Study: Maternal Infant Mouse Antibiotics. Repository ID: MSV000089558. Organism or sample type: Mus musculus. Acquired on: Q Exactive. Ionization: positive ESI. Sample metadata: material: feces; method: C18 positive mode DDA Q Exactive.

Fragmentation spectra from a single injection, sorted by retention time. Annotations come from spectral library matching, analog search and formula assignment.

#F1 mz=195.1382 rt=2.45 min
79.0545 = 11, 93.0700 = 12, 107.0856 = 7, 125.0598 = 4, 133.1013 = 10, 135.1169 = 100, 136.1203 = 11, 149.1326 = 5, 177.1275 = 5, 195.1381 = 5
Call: Ion formula C12H19O2+; adduct and structure open.
Peak formulas, by exact mass: 79.0545 C6H7+ loss of C6H12O2; 93.0700 C7H9+ loss of C5H10O2; 107.0856 C8H11+ loss of C4H8O2; 125.0598 C7H9O2+ loss of C5H10; 133.1013 C10H13+ loss of C2H6O2; 135.1169 C10H15+ loss of C2H4O2; 149.1326 C11H17+ loss of CH2O2; 177.1275 C12H17O+ loss of H2O; 195.1381 C12H19O2+ precursor

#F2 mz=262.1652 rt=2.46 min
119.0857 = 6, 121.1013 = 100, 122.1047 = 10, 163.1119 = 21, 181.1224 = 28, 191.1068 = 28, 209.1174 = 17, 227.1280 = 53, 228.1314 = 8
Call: Ion formula C12H24NO5+; adduct and structure open.
Peak formulas, by exact mass: 119.0857 C9H11+ loss of C3H13NO5; 163.1119 C11H15O+ loss of CH9NO4; 181.1224 C11H17O2+ loss of CH7NO3; 191.1068 C12H15O2+ loss of H9NO3; 209.1174 C12H17O3+ loss of 2 H2O + NH3; 227.1280 C12H19O4+ loss of H2O + NH3

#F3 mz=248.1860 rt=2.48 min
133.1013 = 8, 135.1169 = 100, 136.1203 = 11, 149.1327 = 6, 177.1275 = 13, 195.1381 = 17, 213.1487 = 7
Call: Likely formula C12H22O4 ([M+NH4]+, ion C12H26NO4+).
Peak formulas, by exact mass: 133.1013 C10H13+ loss of C2H13NO4; 135.1169 C10H15+ loss of C2H11NO4; 149.1327 C11H17+ loss of CH9NO4; 177.1275 C12H17O+ loss of H9NO3; 195.1381 C12H19O2+ loss of 2 H2O + NH3; 213.1487 C12H21O3+ loss of H2O + NH3

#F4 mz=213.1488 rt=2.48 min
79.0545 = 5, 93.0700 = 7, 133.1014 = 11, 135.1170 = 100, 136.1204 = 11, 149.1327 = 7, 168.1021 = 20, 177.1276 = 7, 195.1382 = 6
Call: Ion formula C12H21O3+; adduct and structure open.
Peak formulas, by exact mass: 79.0545 C6H7+ loss of C6H14O3; 93.0700 C7H9+ loss of C5H12O3; 133.1014 C10H13+ loss of C2H8O3; 135.1170 C10H15+ loss of C2H6O3; 149.1327 C11H17+ loss of CH2O2 + H2O; 177.1276 C12H17O+ loss of 2 H2O; 195.1382 C12H19O2+ loss of H2O

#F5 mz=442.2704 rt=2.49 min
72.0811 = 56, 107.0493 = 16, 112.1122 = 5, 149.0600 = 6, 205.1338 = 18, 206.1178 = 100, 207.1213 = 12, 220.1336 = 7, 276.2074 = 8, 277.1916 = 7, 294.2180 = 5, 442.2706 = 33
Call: Likely formula C25H35N3O4 ([M+H]+, ion C25H36N3O4+). Class: Phenols.
Peak formulas, by exact mass: 72.0811 C4H10N+; 107.0493 C7H7O+; 112.1122 C7H14N+; 149.0600 C9H9O2+; 205.1338 C12H17N2O+; 206.1178 C12H16NO2+; 220.1336 C13H18NO2+; 276.2074 C16H26N3O+ loss of C9H10O3; 277.1916 C16H25N2O2+ loss of C9H11NO2; 294.2180 C16H28N3O2+ loss of C9H8O2; 442.2706 C25H36N3O4+ precursor
Possible structures for C25H35N3O4 [M+H]+ (probability): NCCCCN(CCCNC(=O)CCc1ccc(O)cc1)C(=O)CCc1ccc(O)cc1 (in silico): 0.17; O=C(CCc1ccc(O)cc1)NCCCCNCCCNC(=O)CCc1ccc(O)cc1 (in silico): 0.03; other: 0.80

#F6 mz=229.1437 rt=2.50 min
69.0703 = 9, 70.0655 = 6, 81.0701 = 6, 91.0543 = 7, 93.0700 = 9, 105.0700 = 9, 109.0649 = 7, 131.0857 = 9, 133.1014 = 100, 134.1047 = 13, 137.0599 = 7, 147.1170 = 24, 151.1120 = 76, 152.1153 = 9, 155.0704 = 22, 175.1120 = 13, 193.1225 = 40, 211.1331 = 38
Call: Likely formula C12H20O4 ([M+H]+, ion C12H21O4+).
Peak formulas, by exact mass: 69.0703 C5H9+ loss of C7H12O4; 81.0701 C6H9+ loss of C6H12O4; 91.0543 C7H7+ loss of C5H14O4; 93.0700 C7H9+ loss of C5H12O4; 105.0700 C8H9+ loss of C4H12O4; 109.0649 C7H9O+ loss of C5H12O3; 131.0857 C10H11+ loss of C2H10O4; 133.1014 C10H13+ loss of C2H8O4; 147.1170 C11H15+ loss of CH6O4; 151.1120 C10H15O+ loss of C2H6O3; 155.0704 C8H11O3+ loss of C4H10O; 175.1120 C12H15O+ loss of 3 H2O; 193.1225 C12H17O2+ loss of 2 H2O; 211.1331 C12H19O3+ loss of H2O
Possible structures for C12H20O4 [M+H]+ (probability): 11-hydroxy-9,10-dihydrojasmonic acid, CC(O)CCCC1C(=O)CCC1CC(=O)O: 0.09; 12-hydroxy-9,10-dihydrojasmonic acid, O=C(O)CC1CCC(=O)C1CCCCCO: 0.06; CCC(O)CCC1C(=O)CCC1CC(=O)O (in silico): 0.03; other: 0.82

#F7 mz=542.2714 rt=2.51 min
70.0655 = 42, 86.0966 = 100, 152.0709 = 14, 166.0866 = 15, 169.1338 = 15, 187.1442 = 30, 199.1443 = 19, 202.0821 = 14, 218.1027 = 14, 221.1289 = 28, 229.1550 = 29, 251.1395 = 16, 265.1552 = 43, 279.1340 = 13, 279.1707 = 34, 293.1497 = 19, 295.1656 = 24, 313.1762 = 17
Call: Likely formula C25H39N3O10 ([M+H]+, ion C25H40N3O10+).
Peak formulas, by exact mass: 70.0655 C4H8N+; 86.0966 C5H12N+; 152.0709 C8H10NO2+; 166.0866 C9H12NO2+; 169.1338 C9H17N2O+; 187.1442 C9H19N2O2+; 199.1443 C10H19N2O2+; 202.0821 C7H12N3O4+; 218.1027 C9H16NO5+; 221.1289 C12H17N2O2+; 229.1550 C11H21N2O3+; 251.1395 C13H19N2O3+; 265.1552 C14H21N2O3+; 279.1340 C14H19N2O4+; 279.1707 C15H23N2O3+; 293.1497 C15H21N2O4+; 295.1656 C15H23N2O4+; 313.1762 C15H25N2O5+
Possible structures for C25H39N3O10 [M+H]+ (probability): CC(C)CC(NC(=O)C(NCC(=O)C(O)C(O)C(O)CO)C(C)O)C(=O)NC(Cc1ccccc1)C(=O)O (in silico): 0.16; CCC(C)C(NC(=O)C(NCC(=O)C(O)C(O)C(O)CO)C(C)O)C(=O)NC(Cc1ccccc1)C(=O)O (in silico): 0.03; other: 0.81

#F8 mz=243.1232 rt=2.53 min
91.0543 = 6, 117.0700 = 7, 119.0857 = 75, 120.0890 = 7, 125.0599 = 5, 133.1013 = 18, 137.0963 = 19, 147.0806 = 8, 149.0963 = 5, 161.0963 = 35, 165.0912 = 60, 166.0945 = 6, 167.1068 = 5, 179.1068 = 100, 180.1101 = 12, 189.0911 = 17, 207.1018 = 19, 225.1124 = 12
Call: Ion formula C12H19O5+; adduct and structure open.
Peak formulas, by exact mass: 91.0543 C7H7+ loss of C5H12O5; 117.0700 C9H9+ loss of C3H10O5; 119.0857 C9H11+ loss of C3H8O5; 125.0599 C7H9O2+ loss of C5H10O3; 133.1013 C10H13+ loss of C2H6O5; 137.0963 C9H13O+ loss of C3H6O4; 147.0806 C10H11O+ loss of C2H8O4; 149.0963 C10H13O+ loss of C2H6O4; 161.0963 C11H13O+ loss of CH6O4; 165.0912 C10H13O2+ loss of C2H6O3; 167.1068 C10H15O2+ loss of C2H4O3; 179.1068 C11H15O2+ loss of CH2O2 + H2O; 189.0911 C12H13O2+ loss of 3 H2O; 207.1018 C12H15O3+ loss of 2 H2O; 225.1124 C12H17O4+ loss of H2O

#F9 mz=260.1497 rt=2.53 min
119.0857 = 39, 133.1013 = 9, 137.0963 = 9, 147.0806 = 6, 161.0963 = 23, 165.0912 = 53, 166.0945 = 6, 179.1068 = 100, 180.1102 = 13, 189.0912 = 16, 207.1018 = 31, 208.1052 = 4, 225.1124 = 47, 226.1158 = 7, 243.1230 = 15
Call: Likely formula C12H18O5 ([M+NH4]+, ion C12H22NO5+).
Peak formulas, by exact mass: 119.0857 C9H11+ loss of C3H11NO5; 133.1013 C10H13+ loss of C2H9NO5; 137.0963 C9H13O+ loss of C3H9NO4; 147.0806 C10H11O+ loss of C2H11NO4; 161.0963 C11H13O+ loss of CH9NO4; 165.0912 C10H13O2+ loss of C2H9NO3; 179.1068 C11H15O2+ loss of CH7NO3; 189.0912 C12H13O2+ loss of H9NO3; 207.1018 C12H15O3+ loss of 2 H2O + NH3; 225.1124 C12H17O4+ loss of H2O + NH3; 243.1230 C12H19O5+ loss of NH3

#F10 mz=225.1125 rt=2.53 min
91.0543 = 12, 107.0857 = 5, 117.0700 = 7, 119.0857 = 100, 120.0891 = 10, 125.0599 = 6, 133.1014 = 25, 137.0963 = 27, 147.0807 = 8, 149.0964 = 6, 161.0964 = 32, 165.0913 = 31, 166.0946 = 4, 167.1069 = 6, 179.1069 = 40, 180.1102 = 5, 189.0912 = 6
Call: Ion formula C12H17O4+; adduct and structure open.
Peak formulas, by exact mass: 91.0543 C7H7+ loss of C5H10O4; 107.0857 C8H11+ loss of C4H6O4; 117.0700 C9H9+ loss of C3H8O4; 119.0857 C9H11+ loss of C3H6O4; 125.0599 C7H9O2+ loss of C5H8O2; 133.1014 C10H13+ loss of C2H4O4; 137.0963 C9H13O+ loss of C3H4O3; 147.0807 C10H11O+ loss of C2H6O3; 149.0964 C10H13O+ loss of C2H4O3; 161.0964 C11H13O+ loss of CH2O2 + H2O; 165.0913 C10H13O2+ loss of C2H4O2; 167.1069 C10H15O2+ loss of C2H2O2; 179.1069 C11H15O2+ loss of CH2O2; 189.0912 C12H13O2+ loss of 2 H2O

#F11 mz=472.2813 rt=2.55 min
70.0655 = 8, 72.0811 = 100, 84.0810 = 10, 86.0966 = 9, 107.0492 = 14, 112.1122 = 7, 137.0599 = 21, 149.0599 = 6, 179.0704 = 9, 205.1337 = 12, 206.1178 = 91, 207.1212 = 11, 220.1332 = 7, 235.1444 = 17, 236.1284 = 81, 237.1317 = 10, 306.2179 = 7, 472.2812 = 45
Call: Likely formula C26H37N3O5 ([M+H]+, ion C26H38N3O5+). Class: Phenols.
Peak formulas, by exact mass: 70.0655 C4H8N+; 72.0811 C4H10N+; 84.0810 C5H10N+; 86.0966 C5H12N+; 107.0492 C7H7O+; 112.1122 C7H14N+; 137.0599 C8H9O2+; 149.0599 C9H9O2+; 179.0704 C10H11O3+; 205.1337 C12H17N2O+; 206.1178 C12H16NO2+; 220.1332 C13H18NO2+; 235.1444 C13H19N2O2+; 236.1284 C13H18NO3+; 306.2179 C17H28N3O2+ loss of C9H10O3; 472.2812 C26H38N3O5+ precursor
Possible structures for C26H37N3O5 [M+H]+ (probability): COc1cc(CCC(=O)NCCCN(CCCCN)C(=O)CCc2ccc(O)cc2)ccc1O (in silico): 0.12; COc1cc(CCC(=O)N(CCCCN)CCCNC(=O)CCc2ccc(O)cc2)ccc1O (in silico): 0.05; other: 0.83

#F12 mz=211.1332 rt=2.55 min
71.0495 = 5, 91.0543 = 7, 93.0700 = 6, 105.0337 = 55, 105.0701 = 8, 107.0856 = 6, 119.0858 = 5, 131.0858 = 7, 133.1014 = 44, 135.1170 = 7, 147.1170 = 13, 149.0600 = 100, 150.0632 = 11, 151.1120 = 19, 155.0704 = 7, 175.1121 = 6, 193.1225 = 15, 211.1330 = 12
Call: Ion formula C12H19O3+; adduct and structure open. Possibly an in-source product of F6.
Peak formulas, by exact mass: 71.0495 C4H7O+ loss of C8H12O2; 91.0543 C7H7+ loss of C5H12O3; 93.0700 C7H9+ loss of C5H10O3; 105.0337 C7H5O+ loss of C5H14O2; 105.0701 C8H9+ loss of C4H10O3; 107.0856 C8H11+ loss of C4H8O3; 119.0858 C9H11+ loss of C3H8O3; 131.0858 C10H11+ loss of C2H8O3; 133.1014 C10H13+ loss of C2H6O3; 135.1170 C10H15+ loss of C2H4O3; 147.1170 C11H15+ loss of CH2O2 + H2O; 149.0600 C9H9O2+ loss of C3H10O; 151.1120 C10H15O+ loss of C2H4O2; 155.0704 C8H11O3+ loss of C4H8; 175.1121 C12H15O+ loss of 2 H2O; 193.1225 C12H17O2+ loss of H2O; 211.1330 C12H19O3+ precursor

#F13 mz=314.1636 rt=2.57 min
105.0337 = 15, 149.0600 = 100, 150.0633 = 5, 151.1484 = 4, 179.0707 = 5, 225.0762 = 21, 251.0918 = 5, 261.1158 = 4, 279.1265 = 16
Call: No confident match or formula.

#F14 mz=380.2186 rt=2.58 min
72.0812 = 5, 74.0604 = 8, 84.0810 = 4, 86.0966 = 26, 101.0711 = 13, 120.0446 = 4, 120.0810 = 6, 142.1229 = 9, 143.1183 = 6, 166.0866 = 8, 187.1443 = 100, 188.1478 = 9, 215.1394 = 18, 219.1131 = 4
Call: Likely formula C19H29N3O5 ([M+H]+, ion C19H30N3O5+). Class: Polypeptides.
Peak formulas, by exact mass: 72.0812 C4H10N+; 74.0604 C3H8NO+; 84.0810 C5H10N+; 86.0966 C5H12N+; 101.0711 C4H9N2O+; 120.0446 C7H6NO+; 120.0810 C8H10N+; 142.1229 C8H16NO+; 143.1183 C7H15N2O+; 166.0866 C9H12NO2+; 187.1443 C9H19N2O2+ loss of C10H11NO3; 215.1394 C10H19N2O3+ loss of C9H11NO2; 219.1131 C12H15N2O2+ loss of C7H15NO3
Possible structures for C19H29N3O5 [M+H]+ (probability): Thr-Ile-Phe, CCC(C)C(NC(=O)C(N)C(C)O)C(=O)NC(Cc1ccccc1)C(=O)O: 0.44; Thr-Leu-Phe, CC(C)CC(NC(=O)C(N)C(C)O)C(=O)NC(Cc1ccccc1)C(=O)O: 0.07; other: 0.49

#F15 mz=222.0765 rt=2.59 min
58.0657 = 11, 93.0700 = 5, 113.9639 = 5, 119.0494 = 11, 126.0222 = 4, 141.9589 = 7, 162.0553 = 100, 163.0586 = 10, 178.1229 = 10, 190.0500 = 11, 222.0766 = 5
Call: Likely formula C11H11NO4 ([M+H]+, ion C11H12NO4+).
Peak formulas, by exact mass: 58.0657 C3H8N+ loss of C8H4O4; 93.0700 C7H9+ loss of C4H3NO4; 119.0494 C8H7O+ loss of C3H5NO3; 162.0553 C9H8NO2+ loss of C2H4O2; 190.0500 C10H8NO3+ loss of CH4O; 222.0766 C11H12NO4+ precursor

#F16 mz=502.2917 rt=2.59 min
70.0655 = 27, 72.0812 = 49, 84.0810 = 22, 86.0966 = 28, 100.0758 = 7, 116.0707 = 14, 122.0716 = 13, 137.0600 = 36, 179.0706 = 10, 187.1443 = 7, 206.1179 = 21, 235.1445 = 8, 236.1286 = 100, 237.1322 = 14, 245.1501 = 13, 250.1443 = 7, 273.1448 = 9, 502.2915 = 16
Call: Likely formula C27H39N3O6 ([M+H]+, ion C27H40N3O6+). Class: Phenols.
Peak formulas, by exact mass: 70.0655 C4H8N+; 72.0812 C4H10N+; 84.0810 C5H10N+; 86.0966 C5H12N+; 100.0758 C5H10NO+; 116.0707 C5H10NO2+; 122.0716 C6H8N3+; 137.0600 C8H9O2+; 179.0706 C10H11O3+; 187.1443 C9H19N2O2+; 206.1179 C12H16NO2+; 235.1445 C13H19N2O2+; 236.1286 C13H18NO3+; 245.1501 C11H21N2O4+; 250.1443 C14H20NO3+; 273.1448 C12H21N2O5+; 502.2915 C27H40N3O6+ precursor
Possible structures for C27H39N3O6 [M+H]+ (probability): COc1cc(CCC(=O)NCCCCNCCCNC(=O)CCc2ccc(O)c(OC)c2)ccc1O (in silico): 0.06; COc1cc(CCC(=O)NCCCN(CCCCN)C(=O)CCc2ccc(O)c(OC)c2)ccc1O (in silico): 0.05; other: 0.89

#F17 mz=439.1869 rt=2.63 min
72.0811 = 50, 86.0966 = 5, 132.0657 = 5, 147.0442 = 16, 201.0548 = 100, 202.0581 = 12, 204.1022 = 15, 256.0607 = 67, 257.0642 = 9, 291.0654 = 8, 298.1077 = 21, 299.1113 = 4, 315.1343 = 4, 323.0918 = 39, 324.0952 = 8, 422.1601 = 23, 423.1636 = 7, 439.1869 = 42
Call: Tentative composition C24H27N2O6+.
Peak formulas, by exact mass: 72.0811 C4H10N+; 86.0966 C5H12N+; 132.0657 C5H10NO3+; 147.0442 C9H7O2+; 201.0548 C12H9O3+; 204.1022 C12H14NO2+; 256.0607 C14H10NO4+ loss of C10H17NO2; 291.0654 C18H11O4+ loss of C6H16N2O2; 298.1077 C17H16NO4+ loss of C7H11NO2; 315.1343 C17H19N2O4+ loss of C7H8O2; 323.0918 C19H15O5+ loss of C5H12N2O; 422.1601 C24H24NO6+ loss of NH3; 439.1869 C24H27N2O6+ precursor

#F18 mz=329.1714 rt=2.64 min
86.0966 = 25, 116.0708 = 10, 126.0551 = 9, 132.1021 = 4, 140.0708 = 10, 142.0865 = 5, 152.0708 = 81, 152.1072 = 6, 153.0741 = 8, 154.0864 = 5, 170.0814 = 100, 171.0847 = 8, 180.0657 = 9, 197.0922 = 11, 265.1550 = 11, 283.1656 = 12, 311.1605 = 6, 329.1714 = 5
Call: Likely formula C15H24N2O6 ([M+H]+, ion C15H25N2O6+). Class: Carboxylic acids and derivatives.
Peak formulas, by exact mass: 86.0966 C5H12N+; 116.0708 C5H10NO2+; 126.0551 C6H8NO2+; 132.1021 C6H14NO2+ loss of C9H11NO4; 140.0708 C7H10NO2+ loss of C8H15NO4; 142.0865 C7H12NO2+ loss of C8H13NO4; 152.0708 C8H10NO2+ loss of C7H15NO4; 152.1072 C9H14NO+ loss of C6H11NO5; 154.0864 C8H12NO2+ loss of C7H13NO4; 170.0814 C8H12NO3+ loss of C7H13NO3; 180.0657 C9H10NO3+ loss of C6H15NO3; 197.0922 C9H13N2O3+ loss of C6H12O3; 265.1550 C14H21N2O3+ loss of CH2O2 + H2O; 283.1656 C14H23N2O4+ loss of CH2O2; 311.1605 C15H23N2O5+ loss of H2O; 329.1714 C15H25N2O6+ precursor

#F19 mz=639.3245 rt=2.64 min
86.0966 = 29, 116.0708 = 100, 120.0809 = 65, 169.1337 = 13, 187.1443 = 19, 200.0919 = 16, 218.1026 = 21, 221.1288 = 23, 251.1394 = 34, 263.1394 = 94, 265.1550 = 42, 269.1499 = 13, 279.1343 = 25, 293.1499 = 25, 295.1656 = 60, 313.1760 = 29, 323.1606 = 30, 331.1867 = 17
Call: Likely formula C30H46N4O11 ([M+H]+, ion C30H47N4O11+).
Peak formulas, by exact mass: 86.0966 C5H12N+; 116.0708 C5H10NO2+; 120.0809 C8H10N+; 169.1337 C9H17N2O+; 187.1443 C9H19N2O2+; 200.0919 C9H14NO4+; 218.1026 C9H16NO5+; 221.1288 C12H17N2O2+; 251.1394 C13H19N2O3+; 263.1394 C14H19N2O3+; 265.1550 C14H21N2O3+; 269.1499 C13H21N2O4+; 279.1343 C14H19N2O4+; 293.1499 C15H21N2O4+; 295.1656 C15H23N2O4+; 313.1760 C15H25N2O5+; 323.1606 C16H23N2O5+; 331.1867 C15H27N2O6+
Possible structures for C30H46N4O11 [M+H]+ (probability): CC(C)CC(NC(=O)C(NCC(=O)C(O)C(O)C(O)CO)C(C)O)C(=O)NC(Cc1ccccc1)C(=O)N1CCCC1C(=O)O (in silico): 0.18; other: 0.82

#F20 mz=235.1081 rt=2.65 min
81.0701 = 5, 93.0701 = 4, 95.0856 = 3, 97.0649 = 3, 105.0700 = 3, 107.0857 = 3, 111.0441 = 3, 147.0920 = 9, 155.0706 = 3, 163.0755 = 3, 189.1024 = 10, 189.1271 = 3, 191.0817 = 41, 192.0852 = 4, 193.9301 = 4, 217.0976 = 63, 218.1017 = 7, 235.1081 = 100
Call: Ion formula C12H15N2O3+; adduct and structure open.
Peak formulas, by exact mass: 81.0701 C6H9+ loss of C6H6N2O3; 93.0701 C7H9+ loss of C5H6N2O3; 95.0856 C7H11+ loss of C5H4N2O3; 97.0649 C6H9O+ loss of C6H6N2O2; 105.0700 C8H9+ loss of C4H6N2O3; 107.0857 C8H11+ loss of C4H4N2O3; 111.0441 C6H7O2+ loss of C6H8N2O; 147.0920 C9H11N2+ loss of C3H4O3; 155.0706 C8H11O3+ loss of C4H4N2; 163.0755 C10H11O2+ loss of C2H4N2O; 189.1024 C11H13N2O+ loss of CH2O2; 191.0817 C10H11N2O2+ loss of C2H4O; 217.0976 C12H13N2O2+ loss of H2O; 235.1081 C12H15N2O3+ precursor

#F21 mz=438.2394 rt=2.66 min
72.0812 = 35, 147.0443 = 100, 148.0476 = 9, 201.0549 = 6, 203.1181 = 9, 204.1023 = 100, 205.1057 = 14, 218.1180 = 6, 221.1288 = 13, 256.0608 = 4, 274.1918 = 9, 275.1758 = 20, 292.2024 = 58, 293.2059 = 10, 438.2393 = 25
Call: C25H31N3O4, [M+H]+: Dicoumaroyl Spermidine or an isomer (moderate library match). N(CCCCNC(=O)C=Cc1ccc(O)cc1)CCCNC(=O)C=Cc1ccc(O)cc1. Belongs to Benzenoids > Benzene and substituted derivatives.
Peak formulas, by exact mass: 72.0812 C4H10N+; 147.0443 C9H7O2+; 203.1181 C12H15N2O+; 204.1023 C12H14NO2+; 221.1288 C12H17N2O2+; 274.1918 C16H24N3O+ loss of C9H8O3; 275.1758 C16H23N2O2+ loss of C9H9NO2; 292.2024 C16H26N3O2+ loss of C9H6O2; 438.2393 C25H32N3O4+ precursor

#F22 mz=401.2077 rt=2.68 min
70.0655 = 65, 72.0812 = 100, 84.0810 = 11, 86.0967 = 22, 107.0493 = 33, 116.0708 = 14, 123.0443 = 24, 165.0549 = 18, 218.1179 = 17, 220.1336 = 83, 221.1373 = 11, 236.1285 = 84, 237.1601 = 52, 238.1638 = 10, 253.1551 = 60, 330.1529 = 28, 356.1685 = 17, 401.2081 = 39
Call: Likely formula C22H28N2O5 ([M+H]+, ion C22H29N2O5+).
Peak formulas, by exact mass: 70.0655 C4H8N+; 72.0812 C4H10N+; 84.0810 C5H10N+; 86.0967 C5H12N+; 107.0493 C7H7O+; 116.0708 C5H10NO2+; 123.0443 C7H7O2+; 165.0549 C9H9O3+; 218.1179 C13H16NO2+ loss of C9H13NO3; 220.1336 C13H18NO2+ loss of C9H11NO3; 236.1285 C13H18NO3+ loss of C9H11NO2; 237.1601 C13H21N2O2+ loss of C9H8O3; 253.1551 C13H21N2O3+ loss of C9H8O2; 401.2081 C22H29N2O5+ precursor
Possible structures for C22H28N2O5 [M+H]+ (probability): O=C(CCc1ccc(O)cc1)NCCCCNC(=O)CCc1ccc(O)c(O)c1 (in silico): 0.09; O=C(CCc1cccc(O)c1)NCCCCNC(=O)CCc1ccc(O)c(O)c1 (in silico): 0.03; other: 0.88

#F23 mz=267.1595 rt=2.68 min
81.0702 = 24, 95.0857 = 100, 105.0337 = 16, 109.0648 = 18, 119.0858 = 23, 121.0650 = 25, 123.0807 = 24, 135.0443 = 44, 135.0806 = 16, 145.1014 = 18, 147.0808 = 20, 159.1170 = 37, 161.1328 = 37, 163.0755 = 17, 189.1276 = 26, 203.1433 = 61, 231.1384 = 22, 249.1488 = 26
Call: Likely formula C15H22O4 ([M+H]+, ion C15H23O4+).
Peak formulas, by exact mass: 81.0702 C6H9+ loss of C9H14O4; 95.0857 C7H11+ loss of C8H12O4; 105.0337 C7H5O+ loss of C8H18O3; 109.0648 C7H9O+ loss of C8H14O3; 119.0858 C9H11+ loss of C6H12O4; 121.0650 C8H9O+ loss of C7H14O3; 123.0807 C8H11O+ loss of C7H12O3; 135.0443 C8H7O2+ loss of C7H16O2; 135.0806 C9H11O+ loss of C6H12O3; 145.1014 C11H13+ loss of C4H10O4; 147.0808 C10H11O+ loss of C5H12O3; 159.1170 C12H15+ loss of C3H8O4; 161.1328 C12H17+ loss of C3H6O4; 163.0755 C10H11O2+ loss of C5H12O2; 189.1276 C13H17O+ loss of C2H6O3; 203.1433 C14H19O+ loss of CH2O2 + H2O; 231.1384 C15H19O2+ loss of 2 H2O; 249.1488 C15H21O3+ loss of H2O

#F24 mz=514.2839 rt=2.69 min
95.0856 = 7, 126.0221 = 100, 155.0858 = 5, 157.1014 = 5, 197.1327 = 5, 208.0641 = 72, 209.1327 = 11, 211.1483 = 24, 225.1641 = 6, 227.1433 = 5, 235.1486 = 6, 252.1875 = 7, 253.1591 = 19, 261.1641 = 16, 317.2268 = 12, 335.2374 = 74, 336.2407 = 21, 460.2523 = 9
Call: Ion formula C26H44NO7S+; adduct and structure open.
Peak formulas, by exact mass: 95.0856 C7H11+; 126.0221 C2H8NO3S+; 155.0858 C12H11+; 157.1014 C12H13+; 197.1327 C15H17+; 208.0641 C7H14NO4S+; 209.1327 C16H17+; 211.1483 C16H19+; 225.1641 C17H21+; 227.1433 C16H19O+; 235.1486 C18H19+; 253.1591 C18H21O+; 261.1641 C20H21+; 317.2268 C24H29+ loss of C2H15NO7S; 335.2374 C24H31O+ loss of C2H13NO6S; 460.2523 C26H38NO4S+ loss of 3 H2O

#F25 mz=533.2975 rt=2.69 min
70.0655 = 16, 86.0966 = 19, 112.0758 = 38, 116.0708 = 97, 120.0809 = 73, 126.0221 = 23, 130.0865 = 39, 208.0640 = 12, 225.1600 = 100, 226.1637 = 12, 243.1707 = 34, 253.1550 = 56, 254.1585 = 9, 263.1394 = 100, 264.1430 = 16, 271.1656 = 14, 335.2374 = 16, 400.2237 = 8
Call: Likely formula C27H40N4O7 ([M+H]+, ion C27H41N4O7+).
Peak formulas, by exact mass: 70.0655 C4H8N+; 86.0966 C5H12N+; 112.0758 C6H10NO+; 116.0708 C5H10NO2+; 120.0809 C8H10N+; 130.0865 C6H12NO2+; 208.0640 C13H8N2O+•; 225.1600 C12H21N2O2+; 243.1707 C12H23N2O3+; 253.1550 C13H21N2O3+; 263.1394 C14H19N2O3+; 271.1656 C13H23N2O4+; 335.2374 C24H31O+ loss of C3H10N4O6; 400.2237 C22H30N3O4+ loss of C5H11NO3

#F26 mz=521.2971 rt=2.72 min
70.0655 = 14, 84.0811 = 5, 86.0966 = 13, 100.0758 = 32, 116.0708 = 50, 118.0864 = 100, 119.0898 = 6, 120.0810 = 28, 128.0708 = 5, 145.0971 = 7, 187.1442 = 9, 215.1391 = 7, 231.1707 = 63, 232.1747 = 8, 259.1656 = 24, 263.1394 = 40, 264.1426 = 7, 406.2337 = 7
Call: Likely formula C26H40N4O7 ([M+H]+, ion C26H41N4O7+). Class: Carboxylic acids and derivatives.
Peak formulas, by exact mass: 70.0655 C4H8N+; 84.0811 C5H10N+; 86.0966 C5H12N+; 100.0758 C5H10NO+; 116.0708 C5H10NO2+; 118.0864 C5H12NO2+; 120.0810 C8H10N+; 128.0708 C6H10NO2+; 145.0971 C6H13N2O2+; 187.1442 C9H19N2O2+; 215.1391 C10H19N2O3+; 231.1707 C11H23N2O3+; 259.1656 C12H23N2O4+; 263.1394 C14H19N2O3+; 406.2337 C21H32N3O5+ loss of C5H9NO2

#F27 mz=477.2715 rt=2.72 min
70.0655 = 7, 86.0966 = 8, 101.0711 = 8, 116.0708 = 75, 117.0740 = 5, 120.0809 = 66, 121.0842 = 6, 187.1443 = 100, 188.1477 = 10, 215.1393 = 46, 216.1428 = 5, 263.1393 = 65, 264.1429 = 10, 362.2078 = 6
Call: Likely formula C24H36N4O6 ([M+H]+, ion C24H37N4O6+). Class: Polypeptides.
Peak formulas, by exact mass: 70.0655 C4H8N+; 86.0966 C5H12N+; 101.0711 C4H9N2O+; 116.0708 C5H10NO2+; 120.0809 C8H10N+; 187.1443 C9H19N2O2+; 215.1393 C10H19N2O3+; 263.1393 C14H19N2O3+; 362.2078 C19H28N3O4+ loss of C5H9NO2
Possible structures for C24H36N4O6 [M+H]+ (probability): CCC(C)C(NC(=O)C(N)C(C)O)C(=O)NC(Cc1ccccc1)C(=O)N1CCCC1C(=O)O (in silico): 0.19; CC(C)CC(NC(=O)C(N)C(C)O)C(=O)NC(Cc1ccccc1)C(=O)N1CCCC1C(=O)O (in silico): 0.03; other: 0.78

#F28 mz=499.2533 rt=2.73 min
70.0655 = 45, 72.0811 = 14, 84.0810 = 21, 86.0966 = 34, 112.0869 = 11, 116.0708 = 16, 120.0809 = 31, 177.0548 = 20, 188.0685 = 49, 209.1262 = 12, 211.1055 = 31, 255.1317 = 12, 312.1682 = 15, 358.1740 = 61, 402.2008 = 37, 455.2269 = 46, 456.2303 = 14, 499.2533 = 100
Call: Likely formula C24H36N4O6 ([M+Na]+, ion C24H36N4NaO6+).
Peak formulas, by exact mass: 70.0655 C4H8N+; 72.0811 C4H10N+; 84.0810 C5H10N+; 86.0966 C5H12N+; 112.0869 C5H10N3+; 116.0708 C5H10NO2+; 120.0809 C8H10N+; 177.0548 C10H9O3+; 188.0685 C9H11NNaO2+; 209.1262 C9H18N2NaO2+; 211.1055 C8H16N2NaO3+; 255.1317 C10H20N2NaO4+; 312.1682 C16H23N3NaO2+ loss of C8H13NO4; 358.1740 C17H25N3NaO4+ loss of C7H11NO2; 402.2008 C19H29N3NaO5+ loss of C5H7NO; 455.2269 C22H32N4NaO5+ loss of C2H4O; 499.2533 C24H36N4NaO6+ precursor
Possible structures for C24H36N4O6 [M+Na]+ (probability): CCC(C)C(NC(=O)C(N)C(C)O)C(=O)NC(Cc1ccccc1)C(=O)N1CCCC1C(=O)O (in silico): 0.09; CC(C)CC(NC(=O)C(N)C(C)O)C(=O)NC(Cc1ccccc1)C(=O)N1CCCC1C(=O)O (in silico): 0.05; other: 0.86

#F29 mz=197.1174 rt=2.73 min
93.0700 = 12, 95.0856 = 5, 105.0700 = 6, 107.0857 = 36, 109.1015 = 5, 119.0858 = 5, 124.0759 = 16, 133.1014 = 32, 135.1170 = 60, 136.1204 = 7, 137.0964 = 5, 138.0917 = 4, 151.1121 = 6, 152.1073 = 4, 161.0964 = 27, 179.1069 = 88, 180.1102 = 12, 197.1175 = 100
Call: C11H16O3, seen as [M+H]+. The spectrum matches Loliolide, CC1(C)CC(O)CC2(C)OC(=O)C=C12 (MSI level 2). Compound class: Organoheterocyclic compounds > Benzofurans.
Peak formulas, by exact mass: 93.0700 C7H9+ loss of C4H8O3; 95.0856 C7H11+ loss of C4H6O3; 105.0700 C8H9+ loss of C3H8O3; 107.0857 C8H11+ loss of C3H6O3; 109.1015 C8H13+ loss of C3H4O3; 119.0858 C9H11+ loss of C2H6O3; 133.1014 C10H13+ loss of CH2O2 + H2O; 135.1170 C10H15+ loss of CH2O3; 137.0964 C9H13O+ loss of C2H4O2; 151.1121 C10H15O+ loss of CH2O2; 161.0964 C11H13O+ loss of 2 H2O; 179.1069 C11H15O2+ loss of H2O; 197.1175 C11H17O3+ precursor
